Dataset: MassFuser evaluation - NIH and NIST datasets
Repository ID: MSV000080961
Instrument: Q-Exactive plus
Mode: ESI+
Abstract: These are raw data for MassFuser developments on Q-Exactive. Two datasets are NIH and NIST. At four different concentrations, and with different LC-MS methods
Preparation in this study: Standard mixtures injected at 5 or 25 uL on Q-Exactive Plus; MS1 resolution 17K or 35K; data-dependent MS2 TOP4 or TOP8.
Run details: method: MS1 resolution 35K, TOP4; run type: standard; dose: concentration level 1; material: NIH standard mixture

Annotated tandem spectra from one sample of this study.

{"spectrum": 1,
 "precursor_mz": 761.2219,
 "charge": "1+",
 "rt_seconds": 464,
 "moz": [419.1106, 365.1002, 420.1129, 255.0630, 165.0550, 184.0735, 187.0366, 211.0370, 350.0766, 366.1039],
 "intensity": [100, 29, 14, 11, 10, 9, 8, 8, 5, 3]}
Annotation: No confident match or formula.

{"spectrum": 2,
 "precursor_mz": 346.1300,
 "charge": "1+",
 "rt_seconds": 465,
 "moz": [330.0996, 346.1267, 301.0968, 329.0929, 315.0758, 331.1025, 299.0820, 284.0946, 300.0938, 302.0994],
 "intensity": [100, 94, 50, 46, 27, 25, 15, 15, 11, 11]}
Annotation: Unknown.

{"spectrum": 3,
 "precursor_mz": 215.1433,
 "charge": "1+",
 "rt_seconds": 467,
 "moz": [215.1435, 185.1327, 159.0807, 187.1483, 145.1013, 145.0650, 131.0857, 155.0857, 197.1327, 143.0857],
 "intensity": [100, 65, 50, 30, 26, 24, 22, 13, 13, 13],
 "ann": ["C15H19O+ precursor", "C14H17+ (loss of CH2O)", "C11H11O+ (loss of C4H8)", "C14H19+ (loss of CO)", "C11H13+ (loss of C4H6O)", "C10H9O+ (loss of C5H10)", "C10H11+ (loss of C5H8O)", "C12H11+ (loss of C3H8O)", "C15H17+ (loss of H2O)", "C11H11+ (loss of C4H8O)"]}
Annotation: Ion formula C15H19O+; adduct and structure open.

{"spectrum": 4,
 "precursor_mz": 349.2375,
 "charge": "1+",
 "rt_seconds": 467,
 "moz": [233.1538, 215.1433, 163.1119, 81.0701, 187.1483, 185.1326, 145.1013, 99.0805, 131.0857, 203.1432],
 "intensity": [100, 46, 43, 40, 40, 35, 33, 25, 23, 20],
 "ann": ["C15H21O2+", "C15H19O+", "C11H15O+", "C6H9+", "C14H19+", "C14H17+", "C11H13+", "C6H11O+", "C10H11+", "C14H19O+"]}
Annotation: Ion formula C21H33O4+; adduct and structure open.

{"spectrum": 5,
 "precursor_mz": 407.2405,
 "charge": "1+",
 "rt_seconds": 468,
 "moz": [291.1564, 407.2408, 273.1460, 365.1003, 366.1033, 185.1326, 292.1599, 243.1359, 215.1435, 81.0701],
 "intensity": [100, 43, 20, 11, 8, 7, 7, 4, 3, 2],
 "ann": ["C15H24NaO4+", "C21H36NaO6+ precursor", "C15H22NaO3+", "", "", "C14H17+", "", "C14H20NaO2+", "C15H19O+", "C6H9+"]}
Annotation: [M+Na]+, C21H36O6, CCCCCC(=O)OC1C=C(CO)C(O)(CO)C2(C)C(O)CCC(C)(C)C12, [4,5-dihydroxy-3,4-bis(hydroxymethyl)-4a,8,8-trimethyl-5,6,7,8a-tetrahydro-1H-naphthalen-1-yl] hexanoate [level 2] A positional isomer or stereoisomer could give the same spectrum.

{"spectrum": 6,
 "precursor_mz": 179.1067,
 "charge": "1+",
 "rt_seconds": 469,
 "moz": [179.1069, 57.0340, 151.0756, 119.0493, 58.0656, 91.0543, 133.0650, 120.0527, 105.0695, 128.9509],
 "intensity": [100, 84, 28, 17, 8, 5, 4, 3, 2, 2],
 "ann": ["C11H15O2+ precursor", "C3H5O+", "C9H11O2+ (loss of C2H4)", "C8H7O+ (loss of C3H8O)", "", "C7H7+ (loss of C4H8O2)", "C9H9O+ (loss of C2H6O)", "", "", ""]}
Annotation: Likely formula C11H14O2 ([M+H]+, ion C11H15O2+).
Candidates for C11H14O2 [M+H]+, with the chance of each: 1-(4-ethoxyphenyl)propan-1-one, CCOc1ccc(C(=O)CC)cc1: 0.19; 5-phenylvaleric acid, O=C(O)CCCCc1ccccc1: 0.05; none of these: 0.76

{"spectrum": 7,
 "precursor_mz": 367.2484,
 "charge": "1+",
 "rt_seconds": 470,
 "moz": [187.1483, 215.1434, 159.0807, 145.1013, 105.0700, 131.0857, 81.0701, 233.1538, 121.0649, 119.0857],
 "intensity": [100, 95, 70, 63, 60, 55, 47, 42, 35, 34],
 "ann": ["C14H19+", "", "C11H11O+", "C11H13+", "C8H9+", "C10H11+", "C6H9+", "C15H21O2+", "C8H9O+", "C9H11+"]}
Annotation: Likely formula C21H34O5 ([M+H]+, ion C21H35O5+). Likely class: Fatty Acyls.
Candidates, with the chance of each: Nanangenine F, CCCCCC(=O)OC1C=C(C)C(O)(C=O)C2(C)C(O)CCC(C)(C)C12 as [M+H]+: 0.21; CCCCCC(=O)OC1C=C(CO)C(O)(CO)C2(C)C(O)CCC(C)(C)C12 as [M+H-H2O]+: 0.15; CCCCCC(=O)OCC1(CO)CC(=CC=C(C(C)C)C(C)C)C(=O)O1 as [M+H]+: 0.04; CCCCCC(=O)OC1C=C(CO)C(O)(C=O)C2(C)CCCC(C)(C)C12 as [M+H]+ (in silico): 0.04; none of these: 0.56

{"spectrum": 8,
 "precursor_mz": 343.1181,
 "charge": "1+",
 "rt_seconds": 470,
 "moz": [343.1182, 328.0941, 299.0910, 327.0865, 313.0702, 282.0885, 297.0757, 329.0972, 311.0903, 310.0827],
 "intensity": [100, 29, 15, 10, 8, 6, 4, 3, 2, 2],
 "ann": ["C19H19O6+ precursor", "C18H16O6+•", "C17H15O5+ (loss of C2H4O)", "C18H15O6+ (loss of CH4)", "C17H13O6+ (loss of C2H6)", "C17H14O4+•", "C17H13O5+ (loss of C2H6O)", "", "C18H15O5+ (loss of CH4O)", ""]}
Annotation: Ion formula C19H19O6+; adduct and structure open. Likely class: Flavonoids.

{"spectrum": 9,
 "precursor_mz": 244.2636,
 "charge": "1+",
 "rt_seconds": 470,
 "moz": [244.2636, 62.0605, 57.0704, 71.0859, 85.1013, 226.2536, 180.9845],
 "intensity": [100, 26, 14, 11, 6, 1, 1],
 "ann": ["C15H34NO+ precursor", "C2H8NO+", "C4H9+", "C5H11+", "C6H13+", "", ""]}
Annotation: Likely formula C15H33NO ([M+H]+, ion C15H34NO+).
Candidates for C15H33NO [M+H]+, with the chance of each: 2-(tridecan-2-ylamino)ethanol, CCCCCCCCCCCC(C)NCCO: 0.16; none of these: 0.84

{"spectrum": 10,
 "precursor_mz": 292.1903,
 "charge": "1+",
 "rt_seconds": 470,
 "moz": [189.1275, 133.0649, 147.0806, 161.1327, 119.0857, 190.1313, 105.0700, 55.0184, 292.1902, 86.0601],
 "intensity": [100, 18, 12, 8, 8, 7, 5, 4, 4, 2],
 "ann": ["C13H17O+", "C9H9O+", "C10H11O+", "C12H17+", "C9H11+", "", "C8H9+", "", "C17H26NO3+ precursor", ""]}
Annotation: Ion formula C17H26NO3+; adduct and structure open. Likely class: Pyrrolidines.

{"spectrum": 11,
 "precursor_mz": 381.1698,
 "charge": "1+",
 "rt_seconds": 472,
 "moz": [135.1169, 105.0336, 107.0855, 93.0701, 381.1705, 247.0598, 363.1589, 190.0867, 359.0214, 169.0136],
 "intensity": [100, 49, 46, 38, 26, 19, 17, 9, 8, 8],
 "ann": ["C10H15+", "C7H5O+", "C8H11+", "C7H9+", "C23H25O5+ precursor", "C13H11O5+", "C23H23O4+ (loss of H2O)", "", "", "C7H5O5+"]}
Annotation: Ion formula C23H25O5+; adduct and structure open. Likely class: Benzene and substituted derivatives.

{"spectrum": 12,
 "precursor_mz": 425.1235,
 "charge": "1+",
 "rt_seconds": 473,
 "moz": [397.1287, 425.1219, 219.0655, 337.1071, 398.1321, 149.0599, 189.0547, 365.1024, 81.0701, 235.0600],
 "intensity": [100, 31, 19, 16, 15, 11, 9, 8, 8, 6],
 "ann": ["C22H21O7+ (loss of CO)", "C23H21O8+ precursor", "C12H11O4+", "C20H17O5+ (loss of C3H4O3)", "", "C9H9O2+", "C11H9O3+", "C21H17O6+ (loss of C2H4O2)", "C6H9+", "C12H11O5+"]}
Annotation: [M+H-H2O]+, C23H22O9, C=C(C)C1Cc2c(cc(O)c3c2OC2C(O)Oc4cc(OC)c(OC)cc4C2(O)C3=O)O1, Villol [level 2]

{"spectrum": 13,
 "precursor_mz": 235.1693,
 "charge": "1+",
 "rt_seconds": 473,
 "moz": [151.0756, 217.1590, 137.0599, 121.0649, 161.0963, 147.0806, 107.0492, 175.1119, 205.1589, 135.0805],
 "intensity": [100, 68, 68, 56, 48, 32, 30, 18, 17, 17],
 "ann": ["C9H11O2+ (loss of C6H12)", "C15H21O+ (loss of H2O)", "C8H9O2+ (loss of C7H14)", "C8H9O+", "C11H13O+ (loss of C4H10O)", "C10H11O+ (loss of C5H12O)", "C7H7O+", "C12H15O+ (loss of C3H8O)", "C14H21O+ (loss of CH2O)", "C9H11O+"]}
Annotation: Ion formula C15H23O2+; adduct and structure open.

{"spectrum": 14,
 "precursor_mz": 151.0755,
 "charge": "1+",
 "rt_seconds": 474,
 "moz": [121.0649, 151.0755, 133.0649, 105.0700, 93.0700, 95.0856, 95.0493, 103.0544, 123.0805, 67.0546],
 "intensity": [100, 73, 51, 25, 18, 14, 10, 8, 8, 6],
 "ann": ["C8H9O+ (loss of CH2O)", "C9H11O2+ precursor", "C9H9O+ (loss of H2O)", "C8H9+ (loss of CH2O2)", "C7H9+ (loss of C2H2O2)", "C7H11+ (loss of C2O2)", "C6H7O+ (loss of C3H4O)", "C8H7+ (loss of CH4O2)", "C8H11O+ (loss of CO)", "C5H7+ (loss of C4H4O2)"]}
Annotation: Ion formula C9H11O2+; adduct and structure open.

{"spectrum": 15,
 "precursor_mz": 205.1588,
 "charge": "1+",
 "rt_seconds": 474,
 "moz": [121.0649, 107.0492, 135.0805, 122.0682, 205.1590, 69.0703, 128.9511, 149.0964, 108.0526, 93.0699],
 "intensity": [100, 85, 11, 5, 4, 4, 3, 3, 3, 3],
 "ann": ["C8H9O+ (loss of C6H12)", "C7H7O+ (loss of C7H14)", "C9H11O+ (loss of C5H10)", "", "C14H21O+ precursor", "C5H9+", "", "", "", ""]}
Annotation: Ion formula C14H21O+; adduct and structure open.

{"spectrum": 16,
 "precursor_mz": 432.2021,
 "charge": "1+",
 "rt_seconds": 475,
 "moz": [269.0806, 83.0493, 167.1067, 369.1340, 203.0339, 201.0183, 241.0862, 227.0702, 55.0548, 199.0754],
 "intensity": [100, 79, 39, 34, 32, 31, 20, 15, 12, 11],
 "ann": ["C16H13O4+", "C5H7O+", "C10H15O2+", "C21H21O6+ (loss of C2H9NO)", "C11H7O4+", "", "C15H13O3+", "C14H11O3+", "C4H7+", "C13H11O2+"]}
Annotation: Likely formula C23H26O7 ([M+NH4]+, ion C23H30NO7+). Likely class: Coumarins and derivatives.
Candidates for C23H26O7 [M+NH4]+, with the chance of each: CC=C(C)C(=O)OC(COc1c2occc2cc2ccc(=O)oc12)C(C)(C)OCC (in silico): 0.17; none of these: 0.83

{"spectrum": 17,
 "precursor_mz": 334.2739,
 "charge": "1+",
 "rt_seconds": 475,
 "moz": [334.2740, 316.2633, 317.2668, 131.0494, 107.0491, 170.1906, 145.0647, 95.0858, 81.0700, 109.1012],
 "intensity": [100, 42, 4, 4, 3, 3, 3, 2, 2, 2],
 "ann": ["C21H36NO2+ precursor", "C21H34NO+ (loss of H2O)", "", "C9H7O+", "C7H7O+", "C11H24N+", "C10H9O+", "C7H11+", "C6H9+", ""]}
Annotation: Ion formula C21H36NO2+; adduct and structure open.

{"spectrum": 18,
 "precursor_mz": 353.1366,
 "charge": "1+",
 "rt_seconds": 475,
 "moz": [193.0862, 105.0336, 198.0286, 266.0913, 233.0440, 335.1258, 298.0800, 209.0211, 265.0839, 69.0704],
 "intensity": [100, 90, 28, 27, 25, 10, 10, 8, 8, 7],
 "ann": ["C11H13O3+", "C7H5O+", "C10H7NaO3+•", "C15H15NaO3+•", "C12H9O5+", "C19H20NaO4+ (loss of H2O)", "", "C11H6NaO3+", "C15H14NaO3+ (loss of C4H8O2)", "C5H9+"]}
Annotation: Likely formula C19H22O5 ([M+Na]+, ion C19H22NaO5+). Likely class: Coumarins and derivatives. This ion alone may not settle the call.

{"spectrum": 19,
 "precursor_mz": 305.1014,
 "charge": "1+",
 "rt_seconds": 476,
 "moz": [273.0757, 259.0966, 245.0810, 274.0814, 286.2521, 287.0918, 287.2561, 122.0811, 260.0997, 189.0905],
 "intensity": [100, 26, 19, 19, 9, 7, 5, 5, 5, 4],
 "ann": ["C15H13O5+ (loss of CH4O)", "C15H15O4+ (loss of CH2O2)", "C14H13O4+ (loss of C2H4O2)", "", "", "C16H15O5+ (loss of H2O)", "", "", "", ""]}
Annotation: Likely formula C16H16O6 ([M+H]+, ion C16H17O6+).

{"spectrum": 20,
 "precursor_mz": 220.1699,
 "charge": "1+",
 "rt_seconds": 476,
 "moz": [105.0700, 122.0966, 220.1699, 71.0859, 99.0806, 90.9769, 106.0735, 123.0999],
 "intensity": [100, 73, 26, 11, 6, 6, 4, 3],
 "ann": ["C8H9+", "C8H12N+ (loss of C6H10O)", "C14H22NO+ precursor", "C5H11+", "C6H11O+", "", "", ""]}
Annotation: Likely formula C14H21NO ([M+H]+, ion C14H22NO+). Likely class: Fatty Acyls.
Candidates for C14H21NO [M+H]+, with the chance of each: 3-methyl-N-(2-phenylethyl)pentanamide, CCC(C)CC(=O)NCCc1ccccc1: 0.13; Phenylethylamide 219.2, CCCCCC(=O)NCCc1ccccc1: 0.09; none of these: 0.78

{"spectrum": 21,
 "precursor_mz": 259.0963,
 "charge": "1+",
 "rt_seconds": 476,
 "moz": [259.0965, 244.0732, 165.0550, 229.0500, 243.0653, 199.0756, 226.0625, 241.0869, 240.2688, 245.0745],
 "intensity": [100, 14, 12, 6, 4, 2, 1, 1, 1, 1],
 "ann": ["C15H15O4+ precursor", "C14H12O4+•", "C9H9O3+ (loss of C6H6O)", "C13H9O4+ (loss of C2H6)", "C14H11O4+ (loss of CH4)", "C13H11O2+ (loss of C2H4O2)", "", "C15H13O3+ (loss of H2O)", "", ""]}
Annotation: Ion formula C15H15O4+; adduct and structure open.

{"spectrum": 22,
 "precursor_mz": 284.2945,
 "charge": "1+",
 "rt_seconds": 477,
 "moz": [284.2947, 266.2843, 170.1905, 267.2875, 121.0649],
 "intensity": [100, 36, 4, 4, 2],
 "ann": ["C18H38NO+ precursor", "C18H36N+ (loss of H2O)", "C11H24N+", "", ""]}
Annotation: Likely formula C18H37NO ([M+H]+, ion C18H38NO+).
Candidates for C18H37NO [M+H]+, with the chance of each: N-octadecylidenehydroxylamine, CCCCCCCCCCCCCCCCCC=NO: 0.31; N-octadecan-2-ylidenehydroxylamine, CCCCCCCCCCCCCCCCC(C)=NO: 0.13; none of these: 0.56

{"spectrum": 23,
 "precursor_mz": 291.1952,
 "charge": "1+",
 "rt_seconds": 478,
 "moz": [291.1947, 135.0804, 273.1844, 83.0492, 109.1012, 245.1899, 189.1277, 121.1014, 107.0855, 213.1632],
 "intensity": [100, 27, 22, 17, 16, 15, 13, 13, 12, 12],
 "ann": ["C18H27O3+ precursor", "C9H11O+", "C18H25O2+ (loss of H2O)", "C5H7O+", "C8H13+", "C17H25O+ (loss of CH2O2)", "C13H17O+", "C9H13+", "C8H11+", "C16H21+ (loss of C2H6O3)"]}
Annotation: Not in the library, but it fragments like Rupestonic acid (C=C(C(=O)O)C1CCC(C)C2CC(=O)C(C)=C2C1) offset by +42.0470 = +C3H6. Ion C18H27O3+, neutral C18H26O3. The link is tentative.

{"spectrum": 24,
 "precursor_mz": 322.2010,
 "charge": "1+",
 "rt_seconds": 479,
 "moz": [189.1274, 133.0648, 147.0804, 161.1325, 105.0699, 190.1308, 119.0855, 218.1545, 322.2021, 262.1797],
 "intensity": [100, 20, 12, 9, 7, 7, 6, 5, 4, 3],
 "ann": ["C13H17O+", "C9H9O+", "C10H11O+", "C12H17+", "C8H9+", "", "C9H11+", "C14H20NO+", "C18H28NO4+ precursor", ""]}
Annotation: Ion formula C18H28NO4+; adduct and structure open.

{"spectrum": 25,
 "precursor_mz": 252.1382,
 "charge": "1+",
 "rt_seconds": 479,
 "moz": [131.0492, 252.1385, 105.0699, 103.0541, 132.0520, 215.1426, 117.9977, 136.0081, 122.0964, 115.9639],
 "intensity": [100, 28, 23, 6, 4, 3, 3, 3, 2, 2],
 "ann": ["C9H7O+", "C17H18NO+ precursor", "C8H9+", "C8H7+", "", "", "", "", "", ""]}
Annotation: Ion formula C17H18NO+; adduct and structure open. Likely class: Cinnamic acids and derivatives.

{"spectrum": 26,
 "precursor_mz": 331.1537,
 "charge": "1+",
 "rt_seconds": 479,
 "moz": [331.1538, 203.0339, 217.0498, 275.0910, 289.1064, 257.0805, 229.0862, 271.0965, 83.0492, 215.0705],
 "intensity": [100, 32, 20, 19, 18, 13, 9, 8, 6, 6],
 "ann": ["C19H23O5+ precursor", "C11H7O4+", "C12H9O4+", "C15H15O5+ (loss of C4H8)", "C16H17O5+ (loss of C3H6)", "C15H13O4+ (loss of C4H10O)", "C14H13O3+", "C16H15O4+ (loss of C3H8O)", "C5H7O+", "C13H11O3+"]}
Annotation: Likely formula C19H22O5 ([M+H]+, ion C19H23O5+). Likely class: Coumarins and derivatives.

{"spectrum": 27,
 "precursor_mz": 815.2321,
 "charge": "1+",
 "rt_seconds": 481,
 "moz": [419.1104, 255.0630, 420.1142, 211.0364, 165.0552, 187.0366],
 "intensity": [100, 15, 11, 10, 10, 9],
 "ann": ["C22H20NaO7+", "C13H12NaO4+", "", "C11H8NaO3+", "C9H9O3+", "C9H8NaO3+"]}
Annotation: Ion formula C44H40NaO14+; adduct and structure open. Likely class: Azaphilones.

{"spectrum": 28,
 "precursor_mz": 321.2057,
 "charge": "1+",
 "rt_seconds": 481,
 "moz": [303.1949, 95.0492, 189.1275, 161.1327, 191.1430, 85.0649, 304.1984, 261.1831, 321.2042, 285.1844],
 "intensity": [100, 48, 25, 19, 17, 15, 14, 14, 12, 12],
 "ann": ["C19H27O3+ (loss of H2O)", "C6H7O+", "C13H17O+", "C12H17+", "C13H19O+", "C5H9O+", "", "", "C19H29O4+ precursor", "C19H25O2+ (loss of 2 H2O)"]}
Annotation: Ion formula C19H29O4+; adduct and structure open.

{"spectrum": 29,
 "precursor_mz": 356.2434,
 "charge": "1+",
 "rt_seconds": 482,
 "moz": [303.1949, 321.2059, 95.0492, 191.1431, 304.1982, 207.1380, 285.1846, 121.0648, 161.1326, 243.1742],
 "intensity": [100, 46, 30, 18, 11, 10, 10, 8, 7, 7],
 "ann": ["C19H27O3+ (loss of 2 H2O + NH3)", "C19H29O4+ (loss of H2O + NH3)", "C6H7O+", "C13H19O+", "", "C13H19O2+", "C19H25O2+ (loss of H9NO3)", "C8H9O+", "C12H17+", "C17H23O+"]}
Annotation: Ion formula C19H34NO5+; adduct and structure open.

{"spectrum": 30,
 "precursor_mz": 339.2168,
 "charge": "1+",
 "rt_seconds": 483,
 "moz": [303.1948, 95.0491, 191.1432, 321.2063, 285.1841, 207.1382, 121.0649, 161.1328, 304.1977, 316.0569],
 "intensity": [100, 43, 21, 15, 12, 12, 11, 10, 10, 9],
 "ann": ["C19H27O3+ (loss of 2 H2O)", "C6H7O+", "C13H19O+", "C19H29O4+ (loss of H2O)", "C19H25O2+ (loss of 3 H2O)", "C13H19O2+", "C8H9O+", "C12H17+", "", ""]}
Annotation: Ion formula C19H31O5+; adduct and structure open.
